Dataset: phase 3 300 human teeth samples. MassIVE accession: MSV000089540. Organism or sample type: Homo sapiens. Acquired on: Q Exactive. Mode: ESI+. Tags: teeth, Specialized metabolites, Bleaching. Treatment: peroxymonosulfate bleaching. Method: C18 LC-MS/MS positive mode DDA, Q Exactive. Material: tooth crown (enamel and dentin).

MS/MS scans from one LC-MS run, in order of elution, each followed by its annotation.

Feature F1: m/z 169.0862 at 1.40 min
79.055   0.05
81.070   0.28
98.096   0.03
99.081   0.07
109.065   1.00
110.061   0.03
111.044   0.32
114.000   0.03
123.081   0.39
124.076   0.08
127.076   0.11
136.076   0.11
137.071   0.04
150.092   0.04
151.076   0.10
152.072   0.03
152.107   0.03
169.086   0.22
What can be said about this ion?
Fragments: 111.044 C6H7O2+, 109.065 C7H9O+, 81.070 C6H9+. Composition C9H13O3+; not identified further. (p = 1.00)

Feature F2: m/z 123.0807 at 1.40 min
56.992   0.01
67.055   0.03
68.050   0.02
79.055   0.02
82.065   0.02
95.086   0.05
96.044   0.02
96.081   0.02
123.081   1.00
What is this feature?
Main product ions: 95.086 C7H11+, 79.055 C6H7+, 67.055 C5H7+. Composition C8H11O+; not identified further. (p = 0.96).
Candidates for C8H10O [M+H]+, with the chance of each: 3-cyclopent-3-en-1-ylprop-2-enal, O=CC=CC1CC=CC1 (0.04); bicyclo[2.2.1]hept-2-ene-2-carbaldehyde, O=CC1=CC2CCC1C2 (0.04); 4,4-dimethylcyclohex-2-yn-1-one, CC1(C)C#CC(=O)CC1 (0.04); 2-ethenylcyclopent-3-ene-1-carbaldehyde, C=CC1C=CCC1C=O (0.04); not listed (0.84)

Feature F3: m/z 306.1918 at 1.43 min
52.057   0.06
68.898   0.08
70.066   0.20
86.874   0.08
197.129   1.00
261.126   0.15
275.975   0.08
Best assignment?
Unknown.

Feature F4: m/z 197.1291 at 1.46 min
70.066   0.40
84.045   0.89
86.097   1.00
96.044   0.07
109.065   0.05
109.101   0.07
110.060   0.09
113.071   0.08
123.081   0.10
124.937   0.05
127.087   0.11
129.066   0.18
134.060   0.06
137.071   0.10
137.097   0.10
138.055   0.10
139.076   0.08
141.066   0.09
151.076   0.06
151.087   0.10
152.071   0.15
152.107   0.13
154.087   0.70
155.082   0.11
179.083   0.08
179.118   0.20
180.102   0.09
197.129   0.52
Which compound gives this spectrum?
Main product ions: 86.097 C5H12N+, 84.045 C4H6NO+. Composition C10H17N2O2+; not identified further. (p = 0.99)

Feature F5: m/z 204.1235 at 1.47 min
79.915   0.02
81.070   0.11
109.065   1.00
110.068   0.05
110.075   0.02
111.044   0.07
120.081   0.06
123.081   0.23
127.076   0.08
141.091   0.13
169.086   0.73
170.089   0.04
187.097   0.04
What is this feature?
Fragment formulas: 169.086 C9H13O3+, 141.091 C8H13O2+, 109.065 C7H9O+, 81.070 C6H9+. Composition C9H18NO4+; not identified further. (p = 1.00)

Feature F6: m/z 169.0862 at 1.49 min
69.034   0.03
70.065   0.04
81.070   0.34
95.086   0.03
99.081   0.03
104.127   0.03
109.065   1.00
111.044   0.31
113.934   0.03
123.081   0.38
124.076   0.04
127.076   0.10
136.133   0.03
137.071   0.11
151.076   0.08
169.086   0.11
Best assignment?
Composition C9H13O3+; not identified further. (p = 1.00)

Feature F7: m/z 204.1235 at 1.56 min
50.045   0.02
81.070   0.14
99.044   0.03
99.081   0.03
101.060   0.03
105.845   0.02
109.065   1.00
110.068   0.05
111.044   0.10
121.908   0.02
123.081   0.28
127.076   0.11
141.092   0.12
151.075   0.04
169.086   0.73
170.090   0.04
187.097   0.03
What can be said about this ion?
Assigned ions: 169.086 C9H13O3+, 109.065 C7H9O+, 81.070 C6H9+. Composition C9H18NO4+; not identified further. Likely class: Lactones. (p = 1.00)

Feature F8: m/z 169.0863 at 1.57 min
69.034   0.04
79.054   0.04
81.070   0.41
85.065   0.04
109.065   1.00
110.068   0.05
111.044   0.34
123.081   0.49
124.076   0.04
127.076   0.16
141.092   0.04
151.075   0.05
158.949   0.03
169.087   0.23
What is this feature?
Fragment formulas: 109.065 C7H9O+, 81.070 C6H9+. Composition C9H13O3+; not identified further. (p = 1.00)

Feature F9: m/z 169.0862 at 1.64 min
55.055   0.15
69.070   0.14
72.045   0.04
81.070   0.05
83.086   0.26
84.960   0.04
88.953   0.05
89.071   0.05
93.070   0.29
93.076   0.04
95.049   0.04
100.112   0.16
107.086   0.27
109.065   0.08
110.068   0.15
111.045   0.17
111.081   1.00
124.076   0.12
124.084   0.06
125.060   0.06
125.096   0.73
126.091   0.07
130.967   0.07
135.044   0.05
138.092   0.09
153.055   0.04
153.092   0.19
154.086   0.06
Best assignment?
Peaks explained: 125.096 C8H13O+, 111.081 C7H11O+. Composition C9H13O3+; not identified further. (p = 0.99)

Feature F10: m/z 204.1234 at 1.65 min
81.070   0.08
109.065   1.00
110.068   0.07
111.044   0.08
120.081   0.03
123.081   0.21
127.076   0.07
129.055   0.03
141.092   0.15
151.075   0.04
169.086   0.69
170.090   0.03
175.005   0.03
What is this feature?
Fragment formulas: 169.086 C9H13O3+, 141.092 C8H13O2+, 109.065 C7H9O+. Composition C9H18NO4+; not identified further. Likely class: Lactones. (p = 1.00)

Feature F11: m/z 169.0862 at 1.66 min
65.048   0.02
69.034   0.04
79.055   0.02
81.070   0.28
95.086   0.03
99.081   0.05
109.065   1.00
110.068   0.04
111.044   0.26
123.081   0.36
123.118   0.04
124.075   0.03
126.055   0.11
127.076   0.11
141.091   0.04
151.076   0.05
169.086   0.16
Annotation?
Peaks explained: 111.044 C6H7O2+, 109.065 C7H9O+, 81.070 C6H9+. Composition C9H13O3+; not identified further. (p = 1.00)

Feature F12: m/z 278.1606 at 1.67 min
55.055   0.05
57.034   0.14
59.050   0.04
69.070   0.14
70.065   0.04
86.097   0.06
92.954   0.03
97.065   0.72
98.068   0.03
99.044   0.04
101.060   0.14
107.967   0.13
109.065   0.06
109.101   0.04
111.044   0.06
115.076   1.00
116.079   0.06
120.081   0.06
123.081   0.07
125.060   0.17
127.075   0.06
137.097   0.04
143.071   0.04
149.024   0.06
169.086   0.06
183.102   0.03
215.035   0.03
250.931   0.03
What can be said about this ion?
Fragments: 125.060 C7H9O2+, 115.076 C6H11O2+, 101.060 C5H9O2+, 97.065 C6H9O+, 69.070 C5H9+, 57.034 C3H5O+. Ion C12H24NO6+, likely [M+NH4]+ of C12H20O6; structure open. (p = 0.90)
